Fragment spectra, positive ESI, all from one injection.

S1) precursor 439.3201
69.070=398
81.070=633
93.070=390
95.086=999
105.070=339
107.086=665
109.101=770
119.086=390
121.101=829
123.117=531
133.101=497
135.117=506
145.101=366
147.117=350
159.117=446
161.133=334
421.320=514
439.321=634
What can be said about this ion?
The ion is C29H43O3+. Retention 224 s.
Peak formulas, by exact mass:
69.070 = C5H9+
81.070 = C6H9+
93.070 = C7H9+
95.086 = C7H11+
105.070 = C8H9+
107.086 = C8H11+
109.101 = C8H13+
119.086 = C9H11+
439.321 = C29H43O3+ (precursor)

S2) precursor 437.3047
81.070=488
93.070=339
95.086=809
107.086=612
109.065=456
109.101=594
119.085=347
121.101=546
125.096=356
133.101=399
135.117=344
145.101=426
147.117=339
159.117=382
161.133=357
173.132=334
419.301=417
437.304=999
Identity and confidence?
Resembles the [M+H-H2O]+ spectrum of enoxolone (CC1(C(=O)O)CCC2(C)CCC3(C)C(=CC(=O)C4C5(C)CCC(O)C(C)(C)C5CCC43C)C2C1, m/z 453.3363); the precursor differs by -CH4. That gives C29H41O3+. The formula is firmer than the structure. Retention 230 s.
Peak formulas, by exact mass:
81.070 = C6H9+
93.070 = C7H9+
95.086 = C7H11+
107.086 = C8H11+
109.065 = C7H9O+
109.101 = C8H13+
119.085 = C9H11+
173.132 = C13H17+
437.304 = C29H41O3+ (precursor)

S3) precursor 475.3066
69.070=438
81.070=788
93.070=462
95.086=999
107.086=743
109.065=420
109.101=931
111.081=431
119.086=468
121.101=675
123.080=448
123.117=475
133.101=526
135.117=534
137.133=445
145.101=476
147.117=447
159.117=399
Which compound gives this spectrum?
Level 3: related to the [M+H-H2O]+ ion of Cucurbitacin IIb, CC(C)(O)CCC(=O)C(C)(O)C1C(O)CC2(C)C3CC=C4C(CC(O)C(O)C4(C)C)C3(C)C(=O)CC12C, with -C2H4 (-28.0313 Da). Ion formula C28H43O6+. The formula is firmer than the structure. Retention 224 s.
Peak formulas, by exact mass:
69.070 = C5H9+
81.070 = C6H9+
93.070 = C7H9+
95.086 = C7H11+
107.086 = C8H11+
109.065 = C7H9O+
109.101 = C8H13+
111.081 = C7H11O+
119.086 = C9H11+
123.080 = C8H11O+

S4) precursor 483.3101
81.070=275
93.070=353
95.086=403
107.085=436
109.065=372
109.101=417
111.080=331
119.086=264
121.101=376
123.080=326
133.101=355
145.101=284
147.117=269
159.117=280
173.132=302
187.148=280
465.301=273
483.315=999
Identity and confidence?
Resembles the [M+H]+ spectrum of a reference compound (CC1(C(=O)O)CCC2(C)CCC3(C)C(=C2C1)CC(=O)C1C2(C)CCC(=O)C(C)(C)C2CCC13C, m/z 469.3312); the precursor differs by +O -H2. Formula C30H42O5, [M+H]+. The link is tentative. Retention 228 s.
Peak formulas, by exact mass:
81.070 = C6H9+
93.070 = C7H9+
95.086 = C7H11+
107.085 = C8H11+
109.065 = C7H9O+
109.101 = C8H13+
119.086 = C9H11+
123.080 = C8H11O+
173.132 = C13H17+
187.148 = C14H19+
465.301 = C30H41O4+ (H2O lost)
483.315 = C30H43O5+ (precursor)

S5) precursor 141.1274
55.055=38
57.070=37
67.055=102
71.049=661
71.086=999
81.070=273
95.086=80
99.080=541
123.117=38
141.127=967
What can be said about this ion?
The ion is C9H17O+. Retention 230 s.
Peak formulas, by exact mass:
67.055 = C5H7+ (C4H10O lost)
71.049 = C4H7O+ (C5H10 lost)
71.086 = C5H11+ (C4H6O lost)
81.070 = C6H9+ (C3H8O lost)
95.086 = C7H11+ (C2H6O lost)
99.080 = C6H11O+ (C3H6 lost)
141.127 = C9H17O+ (precursor)

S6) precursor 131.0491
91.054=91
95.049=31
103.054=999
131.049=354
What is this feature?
The ion is C9H7O+. Retention 230 s.
Ranked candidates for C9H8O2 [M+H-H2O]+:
Cinnamic acid, O=C(O)C=Cc1ccccc1 (22%)
none of these (78%)
Peak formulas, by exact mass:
103.054 = C8H7+ (CO lost)
131.049 = C9H7O+ (precursor)

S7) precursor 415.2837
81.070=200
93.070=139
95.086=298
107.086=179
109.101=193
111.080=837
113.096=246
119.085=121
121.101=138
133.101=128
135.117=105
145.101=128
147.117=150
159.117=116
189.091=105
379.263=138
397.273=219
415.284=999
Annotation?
The ion is C26H39O4+. Retention 228 s.
Peak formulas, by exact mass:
81.070 = C6H9+
93.070 = C7H9+
95.086 = C7H11+
107.086 = C8H11+
109.101 = C8H13+
111.080 = C7H11O+
113.096 = C7H13O+
119.085 = C9H11+
189.091 = C12H13O2+
379.263 = C26H35O2+ (2 H2O lost)
397.273 = C26H37O3+ (H2O lost)
415.284 = C26H39O4+ (precursor)

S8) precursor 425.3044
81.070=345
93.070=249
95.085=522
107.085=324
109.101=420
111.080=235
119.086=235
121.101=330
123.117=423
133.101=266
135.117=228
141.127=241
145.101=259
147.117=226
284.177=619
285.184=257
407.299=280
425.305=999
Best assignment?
The ion is C28H41O3+. Retention 232 s.
Peak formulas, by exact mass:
81.070 = C6H9+
93.070 = C7H9+
95.085 = C7H11+
107.085 = C8H11+
109.101 = C8H13+
111.080 = C7H11O+
119.086 = C9H11+
141.127 = C9H17O+
284.177 = C19H24O2+•
285.184 = C19H25O2+
425.305 = C28H41O3+ (precursor)

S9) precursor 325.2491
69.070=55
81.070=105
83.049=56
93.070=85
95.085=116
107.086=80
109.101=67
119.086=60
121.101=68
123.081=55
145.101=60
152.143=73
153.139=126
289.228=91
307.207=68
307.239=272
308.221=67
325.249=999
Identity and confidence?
Best ion formula, uncertain: C18H33N2O3+. Retention 229 s.
Peak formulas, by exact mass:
69.070 = C5H9+
81.070 = C6H9+
83.049 = C5H7O+
93.070 = C7H9+
95.085 = C7H11+
107.086 = C8H11+
109.101 = C8H13+
119.086 = C9H11+
123.081 = C8H11O+
152.143 = C10H18N+
153.139 = C9H17N2+
289.228 = C18H29N2O+ (2 H2O lost)
307.239 = C18H31N2O2+ (H2O lost)
308.221 = C18H30NO3+ (NH3 lost)
325.249 = C18H33N2O3+ (precursor)

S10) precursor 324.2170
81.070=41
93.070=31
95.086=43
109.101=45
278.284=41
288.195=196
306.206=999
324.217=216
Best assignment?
Ion C18H30NO4+, likely [M+H]+ of C18H29NO4; structure open. Retention 231 s.
Peak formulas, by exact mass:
81.070 = C6H9+
95.086 = C7H11+
109.101 = C8H13+
288.195 = C18H26NO2+ (2 H2O lost)
306.206 = C18H28NO3+ (H2O lost)
324.217 = C18H30NO4+ (precursor)

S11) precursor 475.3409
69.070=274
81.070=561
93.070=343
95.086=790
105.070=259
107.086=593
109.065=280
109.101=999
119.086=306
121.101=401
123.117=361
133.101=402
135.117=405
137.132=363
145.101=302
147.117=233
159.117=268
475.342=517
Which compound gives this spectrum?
The ion is C29H47O5+. Retention 229 s.
Peak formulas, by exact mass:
69.070 = C5H9+
81.070 = C6H9+
93.070 = C7H9+
95.086 = C7H11+
105.070 = C8H9+
107.086 = C8H11+
109.065 = C7H9O+
109.101 = C8H13+
119.086 = C9H11+
137.132 = C10H17+
475.342 = C29H47O5+ (precursor)

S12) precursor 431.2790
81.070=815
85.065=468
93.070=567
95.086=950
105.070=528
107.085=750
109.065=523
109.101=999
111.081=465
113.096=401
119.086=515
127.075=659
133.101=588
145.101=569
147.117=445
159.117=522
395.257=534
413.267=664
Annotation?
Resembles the [M+H]+ spectrum of Bufalin (CC12CCC(O)CC1CCC1C2CCC2(C)C(c3ccc(=O)oc3)CCC12O, m/z 387.2530); the precursor differs by +C2H4O. That gives C26H38O5 ([M+H]+). Treat the relationship as a lead only. Retention 228 s.
Peak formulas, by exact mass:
81.070 = C6H9+
93.070 = C7H9+
95.086 = C7H11+
105.070 = C8H9+
107.085 = C8H11+
109.101 = C8H13+
111.081 = C7H11O+
119.086 = C9H11+
395.257 = C26H35O3+ (2 H2O lost)

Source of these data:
Source given for the study: environmental samples
Mass spectrometer: Q Exactive
Method: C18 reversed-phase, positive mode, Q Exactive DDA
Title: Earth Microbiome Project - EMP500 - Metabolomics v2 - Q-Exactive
